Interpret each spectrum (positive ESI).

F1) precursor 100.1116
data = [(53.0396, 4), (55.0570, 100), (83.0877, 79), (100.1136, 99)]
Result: No annotation. Elutes at 82 s.

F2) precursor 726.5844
data = [(262.2529, 34, "C18H32N+"), (280.2628, 4), (528.5123, 14, "C36H66NO+"), (546.5236, 47, "C36H68NO2+"), (564.5330, 7, "C36H70NO3+"), (708.5755, 100, "C42H78NO7+ (loss of H2O)"), (726.5859, 41, "C42H80NO8+ precursor")]
Result: Ion C42H80NO8+, likely [M+H]+ of C42H79NO8; structure open. Confidence 0.99. Elutes at 377 s.

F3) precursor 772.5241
data = [(184.0735, 1, "C5H15NO4P+"), (290.2845, 1), (336.2910, 1), (339.2896, 8, "C21H39O3+"), (385.2733, 28), (388.2618, 14), (462.2903, 1), (508.2813, 2, "C27H43NO6P+"), (629.5417, 1), (631.5066, 11), (754.5104, 1), (772.5303, 100, "C45H75NO7P+ precursor")]
Result: Ion formula C45H75NO7P+; adduct and structure open. Confidence 1.00. Elutes at 375 s.

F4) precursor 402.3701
data = [(81.0729, 3), (135.1172, 5, "C10H15+"), (147.1167, 5, "C11H15+"), (159.1154, 4), (161.1322, 6, "C12H17+"), (203.1743, 5), (243.2090, 4), (257.2245, 4), (285.2600, 5), (367.3334, 100, "C27H43+ (loss of H2O + NH3)"), (385.2013, 4), (385.3489, 10), (402.3727, 14, "C27H48NO+ precursor")]
Result: Ion formula C27H48NO+; adduct and structure open. Class: Steroids and steroid derivatives. Confidence 1.00. Elutes at 321 s.

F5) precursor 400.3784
data = [(88.1135, 3), (121.0648, 1), (271.1525, 4), (300.1610, 2), (311.2938, 21, "C20H39O2+ (loss of C4H11NO)"), (340.3562, 41, "C22H46NO+ (loss of C2H4O2)"), (383.2769, 4), (400.3778, 100, "C24H50NO3+ precursor")]
Result: Ion formula C24H50NO3+; adduct and structure open. Confidence 0.95. Elutes at 191 s.

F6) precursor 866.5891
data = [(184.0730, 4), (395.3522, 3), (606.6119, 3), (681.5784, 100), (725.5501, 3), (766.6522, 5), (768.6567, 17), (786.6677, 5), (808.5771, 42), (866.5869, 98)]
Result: Level 3: PS 42:5 | C48H84NO10P | [M+H]+. Elutes at 392 s.

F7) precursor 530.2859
data = [(103.0380, 6, "C4H7O3+"), (119.0871, 2), (203.1826, 4), (223.1276, 2), (269.2277, 2), (387.2869, 3, "C25H39O3+"), (388.2896, 3), (389.2685, 51, "C24H37O4+"), (389.3209, 4), (469.2258, 4), (471.2342, 3), (471.2576, 6), (512.3005, 2), (530.2909, 100, "C26H45NO8P+ precursor")]
Result: Ion formula C26H45NO8P+; adduct and structure open. Class: Glycerophospholipids. Confidence 0.97. Elutes at 83 s.

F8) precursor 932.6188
data = [(655.5623, 100, "C43H75O4+"), (732.5483, 9), (817.6714, 4), (832.5710, 4, "C44H83NO11P+"), (832.5907, 3), (915.5968, 16, "C49H88O13P+ (loss of NH3)")]
Result: PI 40:4, C49H87O13P, [M+NH4]+; phosphatidylinositol by its class-specific fragments. Elutes at 374 s.

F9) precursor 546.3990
data = [(89.0602, 2), (133.0860, 4), (165.0906, 2, "C10H13O2+"), (177.1120, 2), (184.0730, 8, "C9H12O4+•"), (209.1165, 1), (247.2040, 4, "C17H27O+"), (291.2311, 7, "C19H31O2+"), (335.2561, 3), (403.2312, 9, "C20H35O8+"), (528.3456, 1), (529.1937, 1), (529.3741, 40, "C29H53O8+ (loss of NH3)"), (546.3986, 100, "C29H56NO8+ precursor")]
Result: Ion C29H56NO8+, likely [M+NH4]+ of C29H52O8; structure open. Class: Benzene and substituted derivatives. Confidence 0.99. Elutes at 83 s.
Chance of each structure for C29H52O8 [M+NH4]+: CCCCCCC(C)(C)c1ccc(OCCOCCOCCOCCOCCOCCOCCO)cc1 0.31 | CCCCCCCCCc1ccc(OCCOCCOCCOCCOCCOCCOCCO)cc1 0.15 | CCC(C)CCC(CC)c1ccc(OCCOCCOCCOCCOCCOCCOCCO)cc1 0.05 | CC(C)CCCCCCc1ccc(OCCOCCOCCOCCOCCOCCOCCO)cc1 0.04 | something else 0.45

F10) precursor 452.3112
data = [(155.0111, 1, "C3H8O5P+"), (239.1466, 1), (280.2996, 26, "C19H38N+"), (298.3126, 13), (378.2820, 3), (409.2590, 1), (417.3068, 1), (434.3022, 12, "C22H45NO5P+ (loss of H2O)"), (435.3662, 2), (452.3128, 100, "C22H47NO6P+ precursor")]
Result: Lipid LPE O-17:1 (C22H46NO6P, [M+H]+); chains and positions are not fixed. Confidence 0.93. Elutes at 146 s.

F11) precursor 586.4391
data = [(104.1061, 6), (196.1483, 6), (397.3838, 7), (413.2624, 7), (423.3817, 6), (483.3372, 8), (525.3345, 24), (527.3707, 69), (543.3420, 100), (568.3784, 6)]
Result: No annotation. Elutes at 263 s.

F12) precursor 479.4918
data = [(88.1130, 100, "C5H14N+"), (89.1156, 24), (462.4690, 3), (479.4918, 64, "C31H63N2O+ precursor")]
Result: Ion C31H63N2O+, likely [M+H]+ of C31H62N2O; structure open. Confidence 0.94. Elutes at 310 s.
Chance of each structure for C31H62N2O [M+H]+: CCCCCCCCCCCCCCCCCCCCCC(=O)NC1CC(C)(C)NC(C)(C)C1 (in silico) 0.22 | something else 0.78

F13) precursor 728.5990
data = [(264.2684, 23, "C18H34N+"), (265.2705, 3), (282.2785, 5, "C18H36NO+"), (284.2958, 4, "C18H38NO+"), (339.2903, 3), (499.4287, 4), (530.5270, 7, "C36H68NO+"), (547.5267, 3), (548.5375, 77, "C36H70NO2+"), (566.5494, 75, "C36H72NO3+"), (587.5123, 5), (710.5910, 56, "C42H80NO7+ (loss of H2O)"), (728.5978, 100, "C42H82NO8+ precursor")]
Result: Lipid HexCer 36:1;O2 (C42H81NO8, [M+H]+); chains and positions are not fixed. Confidence 0.96. Elutes at 388 s.

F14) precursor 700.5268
data = [(292.2995, 5, "C20H38N+"), (305.2835, 3), (311.2576, 100, "C19H35O3+"), (313.2733, 7, "C19H37O3+"), (337.2734, 3), (339.2890, 13, "C21H39O3+"), (362.2454, 6), (388.2597, 4), (390.2758, 70, "C20H41NO4P+"), (434.2656, 8, "C21H41NO6P+"), (559.5064, 47, "C37H67O3+"), (682.5139, 6, "C39H73NO6P+ (loss of H2O)"), (700.5247, 89, "C39H75NO7P+ precursor")]
Result: Ion C39H75NO7P+, likely [M+H]+ of C39H74NO7P; structure open. Confidence 1.00. Elutes at 400 s.

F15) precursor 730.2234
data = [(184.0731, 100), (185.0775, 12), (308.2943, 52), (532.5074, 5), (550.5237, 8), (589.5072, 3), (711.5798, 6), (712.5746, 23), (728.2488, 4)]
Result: Not annotated. Elutes at 375 s.

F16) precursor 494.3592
data = [(102.1282, 2, "C6H16N+"), (103.1319, 1), (155.0111, 1), (322.3445, 26, "C22H44N+"), (340.3568, 10, "C22H46NO+"), (340.3867, 1), (420.3253, 3, "C22H47NO4P+ (loss of C3H6O2)"), (476.3510, 11, "C25H51NO5P+ (loss of H2O)"), (492.8108, 1), (494.3576, 100, "C25H53NO6P+ precursor")]
Result: Lipid LPE O-20:1 (C25H52NO6P, [M+H]+); chains and positions are not fixed. Confidence 0.91. Elutes at 230 s.

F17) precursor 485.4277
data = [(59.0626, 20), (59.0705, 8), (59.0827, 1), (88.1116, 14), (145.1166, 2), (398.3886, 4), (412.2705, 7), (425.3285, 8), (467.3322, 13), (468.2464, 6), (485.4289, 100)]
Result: No confident match or formula. Elutes at 331 s.

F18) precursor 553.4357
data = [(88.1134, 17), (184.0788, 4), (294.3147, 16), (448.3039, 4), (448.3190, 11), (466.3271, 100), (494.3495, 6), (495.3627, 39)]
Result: No annotation. Elutes at 173 s.

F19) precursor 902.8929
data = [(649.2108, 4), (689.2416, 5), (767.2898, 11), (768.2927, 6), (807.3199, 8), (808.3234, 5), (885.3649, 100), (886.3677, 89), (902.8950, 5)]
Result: Unknown. Elutes at 242 s.

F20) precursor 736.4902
data = [(184.0725, 47, "C5H15NO4P+"), (185.0771, 9), (262.2534, 38, "C18H32N+"), (313.2745, 7, "C19H37O3+"), (551.5029, 14, "C35H67O4+"), (556.5453, 14, "C38H70NO+"), (574.5497, 6), (577.5148, 11, "C37H69O4+"), (595.4713, 98, "C39H63O4+"), (595.5282, 50), (611.2520, 11), (678.5042, 53), (678.5546, 6), (736.4942, 100, "C41H71NO8P+ precursor")]
Result: Ion formula C41H71NO8P+; adduct and structure open. Confidence 0.91. Elutes at 337 s.

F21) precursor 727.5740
data = [(184.0722, 32, "C5H15NO4P+"), (498.4051, 1), (544.4410, 2), (601.5009, 2), (601.5213, 2), (610.4509, 2), (668.4353, 2), (709.5504, 1), (727.5690, 100, "C41H80N2O6P+ precursor")]
Result: SM 36:3;O2, C41H79N2O6P, [M+H]+; sphingomyelin by its class-specific fragments. Elutes at 339 s.

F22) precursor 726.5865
data = [(184.0733, 14, "C9H12O4+•"), (262.2519, 31, "C18H32N+"), (528.5073, 8), (530.5300, 3), (546.5224, 39, "C36H68NO2+"), (564.5308, 6), (708.5741, 100, "C42H78NO7+ (loss of H2O)"), (726.5820, 63, "C42H80NO8+ precursor")]
Result: Ion C42H80NO8+, likely [M+H]+ of C42H79NO8; structure open. Confidence 0.99. Elutes at 299 s.

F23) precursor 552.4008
data = [(380.3936, 2), (411.3819, 40, "C26H51O3+"), (491.3535, 5), (534.3943, 16, "C28H57NO6P+ (loss of H2O)"), (535.4703, 2), (552.4029, 100, "C28H59NO7P+ precursor")]
Result: Lipid: LPE 23:0 (C28H58NO7P, [M+H]+). Branching and the place of the chain on the backbone are not determined. Elutes at 288 s.

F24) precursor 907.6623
data = [(264.2690, 8, "C18H34N+"), (612.6066, 8, "C42H78NO+"), (629.6011, 4), (630.6168, 21, "C42H80NO2+"), (647.6105, 4), (648.6326, 3), (792.6662, 100), (809.6688, 18), (810.6775, 34, "C48H92NO8+ (loss of H3NO3S)"), (827.6728, 5, "C47H91N2O9+ (loss of CH4O2S)"), (872.6302, 5, "C48H90NO10S+ (loss of H2O + NH3)"), (890.6322, 60, "C48H92NO11S+ (loss of NH3)")]
Result: Ion C48H95N2O11S+, likely [M+NH4]+ of C48H91NO11S; structure open. Confidence 0.98. Elutes at 399 s.

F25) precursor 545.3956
data = [(149.0746, 6, "C5H13N2OS+"), (338.3053, 24, "C21H40NO2+"), (415.3356, 100, "C23H47N2O2S+"), (527.3864, 55, "C29H55N2O4S+ (loss of H2O)"), (545.3976, 25, "C29H57N2O5S+ precursor")]
Result: Ion C29H57N2O5S+, likely [M+H]+ of C29H56N2O5S; structure open. Confidence 0.94. Elutes at 241 s.
Chance of each structure for C29H56N2O5S [M+H]+: CCCCCCCCCCCCCCCCCC(=O)SCCNC(=O)CCNC(=O)C(O)C(C)(C)CO (in silico) 0.17 | something else 0.83

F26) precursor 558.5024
data = [(285.2398, 41), (313.2734, 47, "C19H37O3+"), (523.4688, 100, "C33H63O4+ (loss of H2O + NH3)"), (523.5015, 5), (541.3855, 5), (541.4927, 5), (558.5027, 43, "C33H68NO5+ precursor")]
Result: Ion formula probably C33H68NO5+. Elutes at 385 s.

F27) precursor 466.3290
data = [(155.0099, 3, "C3H8O5P+"), (294.3154, 76, "C20H40N+"), (312.3264, 44, "C20H42NO+"), (392.2922, 11, "C20H43NO4P+ (loss of C3H6O2)"), (423.2863, 4, "C21H44O6P+ (loss of C2H5N)"), (448.3178, 39, "C23H47NO5P+ (loss of H2O)"), (466.3279, 100, "C23H49NO6P+ precursor")]
Result: Ion formula C23H49NO6P+; adduct and structure open. Confidence 1.00. Elutes at 169 s.

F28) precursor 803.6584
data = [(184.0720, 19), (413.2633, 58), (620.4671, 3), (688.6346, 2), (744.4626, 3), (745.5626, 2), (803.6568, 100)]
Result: No annotation. Elutes at 335 s.

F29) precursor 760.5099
data = [(184.0724, 12, "C5H15NO4P+"), (575.5007, 100, "C37H67O4+")]
Result: Lipid PS 34:2 (C40H74NO10P, [M+H]+); chains and positions are not fixed. Confidence 1.00. Elutes at 311 s.

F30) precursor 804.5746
data = [(184.0721, 11), (605.5467, 39, "C39H73O4+"), (619.5628, 13, "C40H75O4+"), (621.4768, 3), (663.5282, 1), (689.6391, 3), (745.4803, 3), (746.5642, 37, "C41H81NO8P+ (loss of C2H2O2)"), (804.5775, 100, "C43H83NO10P+ precursor")]
Result: [M+H]+ of PS 37:1, C43H82NO10P (rule-based lipid annotation). Elutes at 387 s.

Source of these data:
Organism or sample type: Mus musculus
Study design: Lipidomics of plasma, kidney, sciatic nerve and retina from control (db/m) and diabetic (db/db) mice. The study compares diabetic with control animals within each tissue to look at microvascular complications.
Enos background: +/+
Genotype: db/m
Health: control
Material: sciatic nerve
Project: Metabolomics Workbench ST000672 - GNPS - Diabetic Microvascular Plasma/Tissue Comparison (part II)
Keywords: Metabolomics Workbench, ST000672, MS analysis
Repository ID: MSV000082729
